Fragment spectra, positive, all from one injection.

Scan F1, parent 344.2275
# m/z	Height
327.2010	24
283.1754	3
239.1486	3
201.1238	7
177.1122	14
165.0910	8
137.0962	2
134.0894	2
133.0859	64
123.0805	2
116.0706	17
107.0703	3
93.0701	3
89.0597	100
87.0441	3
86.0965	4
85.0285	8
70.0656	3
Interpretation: Fragment formulas: 133.0859 C6H13O3+, 89.0597 C4H9O2+. heptaethylene glycol, OCCOCCOCCOCCOCCOCCOCCO; C14H30O8, [M+NH4]+. No standard was run. Confidence 0.94. RT 2.2 min.
Ranked candidates for C14H30O8 [M+NH4]+: heptaethylene glycol, OCCOCCOCCOCCOCCOCCOCCO, p=0.94; something else, p=0.06

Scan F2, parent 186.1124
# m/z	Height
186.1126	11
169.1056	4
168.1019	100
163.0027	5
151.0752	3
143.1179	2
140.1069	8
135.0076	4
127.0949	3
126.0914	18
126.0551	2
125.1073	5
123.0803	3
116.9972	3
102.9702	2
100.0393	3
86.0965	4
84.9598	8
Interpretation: Likely formula C9H15NO3 ([M+H]+, ion C9H16NO3+). Confidence 0.78. RT 2.2 min.

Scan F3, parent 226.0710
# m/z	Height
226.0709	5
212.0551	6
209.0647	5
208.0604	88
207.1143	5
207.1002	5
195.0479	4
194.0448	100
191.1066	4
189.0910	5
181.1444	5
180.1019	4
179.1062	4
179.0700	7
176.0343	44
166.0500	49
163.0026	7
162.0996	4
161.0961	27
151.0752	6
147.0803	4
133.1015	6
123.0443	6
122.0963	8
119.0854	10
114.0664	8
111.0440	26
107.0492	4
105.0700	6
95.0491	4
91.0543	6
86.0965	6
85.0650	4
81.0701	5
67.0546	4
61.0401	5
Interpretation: Fragments: 208.0604 C10H10NO4+, 194.0448 C9H8NO4+, 176.0343 C9H6NO3+, 166.0500 C8H8NO3+, 119.0854 C9H11+, 111.0440 C6H7O2+. Likely formula C10H11NO5 ([M+H]+, ion C10H12NO5+). Confidence 0.96. RT 2.2 min.

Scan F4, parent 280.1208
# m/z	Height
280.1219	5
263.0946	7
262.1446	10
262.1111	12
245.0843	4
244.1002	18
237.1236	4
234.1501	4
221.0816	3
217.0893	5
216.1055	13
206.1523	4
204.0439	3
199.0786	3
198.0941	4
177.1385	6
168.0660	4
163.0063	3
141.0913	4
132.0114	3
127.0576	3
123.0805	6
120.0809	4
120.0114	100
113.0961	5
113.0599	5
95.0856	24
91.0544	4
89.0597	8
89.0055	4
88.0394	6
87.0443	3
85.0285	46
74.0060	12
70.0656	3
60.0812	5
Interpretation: Main product ions: 244.1002 C11H18NO3S+, 120.0114 C3H6NO2S+, 95.0856 C7H11+, 85.0285 C4H5O2+. Likely formula C11H21NO5S ([M+H]+, ion C11H22NO5S+). Confidence 0.89. RT 2.2 min.
Ranked candidates for C11H21NO5S [M+H]+: CCCCCC(O)C(SCC(N)C(=O)O)C(=O)O (in silico), p=0.15; something else, p=0.85

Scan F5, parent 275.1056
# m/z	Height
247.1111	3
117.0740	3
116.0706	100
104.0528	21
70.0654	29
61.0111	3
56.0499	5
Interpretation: Assigned ions: 116.0706 C5H10NO2+, 104.0528 C4H10NS+, 70.0654 C4H8N+, 56.0499 C3H6N+. Likely formula C11H18N2O4S ([M+H]+, ion C11H19N2O4S+). Likely class: Carboxylic acids and derivatives. Confidence 1.00. RT 2.2 min.
Ranked candidates for C11H18N2O4S [M+H]+: CSCCC(NC=O)C(=O)N1CCCC1C(=O)O (in silico), p=0.23; something else, p=0.77

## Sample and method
Source: Homo sapiens
Instrument: Q Exactive
Preparation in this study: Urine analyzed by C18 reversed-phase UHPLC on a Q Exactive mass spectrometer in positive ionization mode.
This injection: method: C18 RP-UHPLC positive mode, Q Exactive; clinical group: type 1 diabetes; material: urine
Project: SEED Grants - - Urine
